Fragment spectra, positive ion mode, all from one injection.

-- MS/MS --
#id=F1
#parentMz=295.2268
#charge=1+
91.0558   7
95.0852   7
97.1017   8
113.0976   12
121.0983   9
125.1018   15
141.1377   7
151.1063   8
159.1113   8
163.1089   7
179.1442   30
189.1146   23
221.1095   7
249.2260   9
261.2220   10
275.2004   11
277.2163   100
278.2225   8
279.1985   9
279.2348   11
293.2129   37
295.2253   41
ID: Ion formula C18H31O3+; adduct and structure open. Estimated probability 0.99. tR 7.6 min.
Peak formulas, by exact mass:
- 295.2253 = C18H31O3+ precursor
- 279.1985 = C17H27O3+ (loss of CH4)
- 277.2163 = C18H29O2+ (loss of H2O)
- 179.1442 = C12H19O+ (loss of C6H12O2)
- 113.0976 = C7H13O+ (loss of C11H18O2)
- 97.1017 = C7H13+ (loss of C11H18O3)
- 95.0852 = C7H11+
- 91.0558 = C7H7+

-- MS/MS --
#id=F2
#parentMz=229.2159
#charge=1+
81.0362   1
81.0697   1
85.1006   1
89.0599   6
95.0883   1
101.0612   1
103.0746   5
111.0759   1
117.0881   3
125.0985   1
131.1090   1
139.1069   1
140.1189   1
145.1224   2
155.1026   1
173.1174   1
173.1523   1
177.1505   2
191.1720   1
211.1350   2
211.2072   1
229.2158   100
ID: Likely formula C14H28O2 ([M+H]+, ion C14H29O2+). Estimated probability 0.99. tR 7.0 min.
Peak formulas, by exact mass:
- 229.2158 = C14H29O2+ precursor
- 211.2072 = C14H27O+ (loss of H2O)
- 173.1523 = C10H21O2+ (loss of C4H8)
- 145.1224 = C8H17O2+ (loss of C6H12)
- 103.0746 = C5H11O2+ (loss of C9H18)
- 101.0612 = C5H9O2+ (loss of C9H20)
- 85.1006 = C6H13+ (loss of C8H16O2)
- 81.0697 = C6H9+ (loss of C8H20O2)
Structure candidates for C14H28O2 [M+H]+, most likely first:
- Ethyl dodecanoate, CCCCCCCCCCCC(=O)OCC (0.31)
- Dodecyl acetate, CCCCCCCCCCCCOC(C)=O (0.12)
- Methyl tridecanoate, CCCCCCCCCCCCC(=O)OC (0.06)
- none of these (0.51)

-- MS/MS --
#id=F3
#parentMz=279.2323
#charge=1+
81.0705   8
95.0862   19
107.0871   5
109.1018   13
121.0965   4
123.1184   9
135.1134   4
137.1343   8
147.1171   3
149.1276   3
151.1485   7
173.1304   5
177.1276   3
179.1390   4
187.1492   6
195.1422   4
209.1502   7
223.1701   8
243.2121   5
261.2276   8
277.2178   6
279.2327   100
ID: Ion formula C18H31O2+; adduct and structure open. Estimated probability 1.00. tR 5.8 min.
Peak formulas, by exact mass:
- 279.2327 = C18H31O2+ precursor
- 243.2121 = C18H27+ (loss of 2 H2O)
- 223.1701 = C14H23O2+ (loss of C4H8)
- 177.1276 = C12H17O+ (loss of C6H14O)
- 151.1485 = C11H19+ (loss of C7H12O2)
- 147.1171 = C11H15+ (loss of C7H16O2)
- 137.1343 = C10H17+ (loss of C8H14O2)
- 123.1184 = C9H15+ (loss of C9H16O2)
- 109.1018 = C8H13+ (loss of C10H18O2)
- 107.0871 = C8H11+ (loss of C10H20O2)
- 95.0862 = C7H11+ (loss of C11H20O2)
- 81.0705 = C6H9+ (loss of C12H22O2)

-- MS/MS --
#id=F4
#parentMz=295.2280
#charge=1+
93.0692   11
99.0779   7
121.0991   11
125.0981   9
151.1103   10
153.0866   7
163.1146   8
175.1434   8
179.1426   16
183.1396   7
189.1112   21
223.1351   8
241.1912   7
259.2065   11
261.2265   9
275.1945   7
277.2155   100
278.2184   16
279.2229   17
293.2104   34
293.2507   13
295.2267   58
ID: Ion formula C18H31O3+; adduct and structure open. Likely class: Fatty Acyls. Estimated probability 0.97. tR 6.8 min.
Peak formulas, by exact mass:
- 295.2267 = C18H31O3+ precursor
- 277.2155 = C18H29O2+ (loss of H2O)
- 259.2065 = C18H27O+ (loss of 2 H2O)
- 223.1351 = C13H19O3+ (loss of C5H12)
- 183.1396 = C11H19O2+ (loss of C7H12O)
- 179.1426 = C12H19O+ (loss of C6H12O2)
- 151.1103 = C10H15O+ (loss of C8H16O2)
- 93.0692 = C7H9+

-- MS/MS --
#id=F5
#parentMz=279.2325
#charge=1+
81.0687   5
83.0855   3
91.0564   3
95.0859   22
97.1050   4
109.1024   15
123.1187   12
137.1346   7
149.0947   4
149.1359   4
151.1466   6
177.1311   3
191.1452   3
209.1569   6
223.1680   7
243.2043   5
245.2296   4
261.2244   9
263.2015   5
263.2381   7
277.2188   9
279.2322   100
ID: Ion formula C18H31O2+; adduct and structure open. Estimated probability 0.97. tR 5.7 min.
Peak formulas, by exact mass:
- 279.2322 = C18H31O2+ precursor
- 263.2015 = C17H27O2+ (loss of CH4)
- 261.2244 = C18H29O+ (loss of H2O)
- 223.1680 = C14H23O2+ (loss of C4H8)
- 191.1452 = C13H19O+ (loss of C5H12O)
- 151.1466 = C11H19+ (loss of C7H12O2)
- 149.0947 = C10H13O+ (loss of C8H18O)
- 109.1024 = C8H13+ (loss of C10H18O2)
- 95.0859 = C7H11+ (loss of C11H20O2)
- 83.0855 = C6H11+ (loss of C12H20O2)
- 81.0687 = C6H9+ (loss of C12H22O2)

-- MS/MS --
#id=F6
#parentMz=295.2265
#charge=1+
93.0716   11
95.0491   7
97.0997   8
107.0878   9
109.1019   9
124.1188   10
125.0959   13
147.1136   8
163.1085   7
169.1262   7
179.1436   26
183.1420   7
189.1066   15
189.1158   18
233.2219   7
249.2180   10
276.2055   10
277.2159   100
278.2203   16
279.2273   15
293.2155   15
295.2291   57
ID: Ion formula C18H31O3+; adduct and structure open. Likely class: Fatty Acyls. Estimated probability 0.99. tR 6.7 min.
Peak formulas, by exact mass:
- 295.2291 = C18H31O3+ precursor
- 277.2159 = C18H29O2+ (loss of H2O)
- 179.1436 = C12H19O+ (loss of C6H12O2)
- 125.0959 = C8H13O+ (loss of C10H18O2)
- 109.1019 = C8H13+ (loss of C10H18O3)
- 97.0997 = C7H13+ (loss of C11H18O3)
- 95.0491 = C6H7O+
- 93.0716 = C7H9+

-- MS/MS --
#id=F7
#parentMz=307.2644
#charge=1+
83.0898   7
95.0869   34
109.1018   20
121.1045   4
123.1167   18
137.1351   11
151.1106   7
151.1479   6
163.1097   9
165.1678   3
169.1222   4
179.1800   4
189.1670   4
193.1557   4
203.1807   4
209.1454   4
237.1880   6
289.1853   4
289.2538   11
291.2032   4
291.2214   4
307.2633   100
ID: Ion formula C20H35O2+; adduct and structure open. Estimated probability 0.95. tR 6.4 min.
Peak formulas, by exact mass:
- 307.2633 = C20H35O2+ precursor
- 289.2538 = C20H33O+ (loss of H2O)
- 203.1807 = C15H23+ (loss of C5H12O2)
- 179.1800 = C13H23+ (loss of C7H12O2)
- 169.1222 = C10H17O2+ (loss of C10H18)
- 151.1479 = C11H19+ (loss of C9H16O2)
- 151.1106 = C10H15O+ (loss of C10H20O)
- 123.1167 = C9H15+ (loss of C11H20O2)
- 109.1018 = C8H13+ (loss of C12H22O2)
- 95.0869 = C7H11+

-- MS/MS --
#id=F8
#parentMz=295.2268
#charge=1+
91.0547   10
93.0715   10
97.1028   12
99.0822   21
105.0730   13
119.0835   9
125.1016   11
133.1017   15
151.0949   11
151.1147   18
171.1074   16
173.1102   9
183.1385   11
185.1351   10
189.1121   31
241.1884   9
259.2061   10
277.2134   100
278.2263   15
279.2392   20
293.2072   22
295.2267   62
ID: Ion formula C18H31O3+; adduct and structure open. Estimated probability 0.99. tR 7.7 min.
Peak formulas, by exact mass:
- 295.2267 = C18H31O3+ precursor
- 277.2134 = C18H29O2+ (loss of H2O)
- 259.2061 = C18H27O+ (loss of 2 H2O)
- 183.1385 = C11H19O2+ (loss of C7H12O)
- 133.1017 = C10H13+ (loss of C8H18O3)
- 99.0822 = C6H11O+ (loss of C12H20O2)
- 97.1028 = C7H13+ (loss of C11H18O3)
- 93.0715 = C7H9+
- 91.0547 = C7H7+

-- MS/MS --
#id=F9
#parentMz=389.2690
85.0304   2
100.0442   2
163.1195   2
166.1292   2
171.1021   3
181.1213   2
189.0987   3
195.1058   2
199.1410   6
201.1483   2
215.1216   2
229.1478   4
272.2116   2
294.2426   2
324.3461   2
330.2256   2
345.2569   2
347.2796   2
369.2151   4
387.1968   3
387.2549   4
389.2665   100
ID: No annotation. tR 7.2 min.

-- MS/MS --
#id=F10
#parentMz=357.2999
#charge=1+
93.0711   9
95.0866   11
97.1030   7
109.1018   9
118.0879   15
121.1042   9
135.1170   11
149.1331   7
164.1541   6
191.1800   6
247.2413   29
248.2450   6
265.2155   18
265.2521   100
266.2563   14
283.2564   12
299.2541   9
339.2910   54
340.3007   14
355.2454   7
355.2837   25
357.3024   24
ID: Likely formula C21H40O4 ([M+H]+, ion C21H41O4+). Likely class: Glycerolipids. Estimated probability 0.92. tR 7.3 min.
Peak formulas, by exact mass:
- 357.3024 = C21H41O4+ precursor
- 339.2910 = C21H39O3+ (loss of H2O)
- 265.2521 = C18H33O+ (loss of C3H8O3)
- 247.2413 = C18H31+ (loss of C3H10O4)
- 191.1800 = C14H23+ (loss of C7H18O4)
- 149.1331 = C11H17+
- 135.1170 = C10H15+
- 109.1018 = C8H13+
- 97.1030 = C7H13+
- 95.0866 = C7H11+
- 93.0711 = C7H9+

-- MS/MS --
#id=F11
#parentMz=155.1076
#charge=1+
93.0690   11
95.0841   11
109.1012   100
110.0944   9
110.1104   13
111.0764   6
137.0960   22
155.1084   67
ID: Likely formula C9H14O2 ([M+H]+, ion C9H15O2+). Estimated probability 0.95. tR 6.3 min.
Peak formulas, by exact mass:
- 155.1084 = C9H15O2+ precursor
- 137.0960 = C9H13O+ (loss of H2O)
- 109.1012 = C8H13+ (loss of CH2O2)
- 95.0841 = C7H11+ (loss of C2H4O2)
- 93.0690 = C7H9+ (loss of C2H6O2)
Structure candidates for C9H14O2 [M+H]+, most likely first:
- 2-nonen-4-olide, CCCCCC1C=CC(=O)O1 (0.43)
- 2-butan-2-yl-2,3-dihydropyran-6-one, CCC(C)C1CC=CC(=O)O1 (0.05)
- 2-butyl-3-methyl-2H-furan-5-one, CCCCC1OC(=O)C=C1C (0.03)
- none of these (0.49)

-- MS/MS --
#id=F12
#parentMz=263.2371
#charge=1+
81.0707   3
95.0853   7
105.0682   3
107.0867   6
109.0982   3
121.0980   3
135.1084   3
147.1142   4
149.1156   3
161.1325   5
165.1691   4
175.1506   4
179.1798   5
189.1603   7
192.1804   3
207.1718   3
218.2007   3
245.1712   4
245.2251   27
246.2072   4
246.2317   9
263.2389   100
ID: Ion formula C18H31O+; adduct and structure open. Estimated probability 0.97. tR 6.2 min.
Peak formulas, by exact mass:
- 263.2389 = C18H31O+ precursor
- 245.2251 = C18H29+ (loss of H2O)
- 179.1798 = C13H23+ (loss of C5H8O)
- 161.1325 = C12H17+ (loss of C6H14O)
- 107.0867 = C8H11+ (loss of C10H20O)
- 105.0682 = C8H9+ (loss of C10H22O)
- 95.0853 = C7H11+ (loss of C11H20O)
- 81.0707 = C6H9+ (loss of C12H22O)

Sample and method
Organism or sample type: Homo sapiens
Mass spectrometer: maXis
Run details: clinical group: deceased; extract: 80% methanol; method: reverse phase C18, positive ESI, maXis II; treatment: decomposition of donor body outdoors; material: skin swab
Dataset: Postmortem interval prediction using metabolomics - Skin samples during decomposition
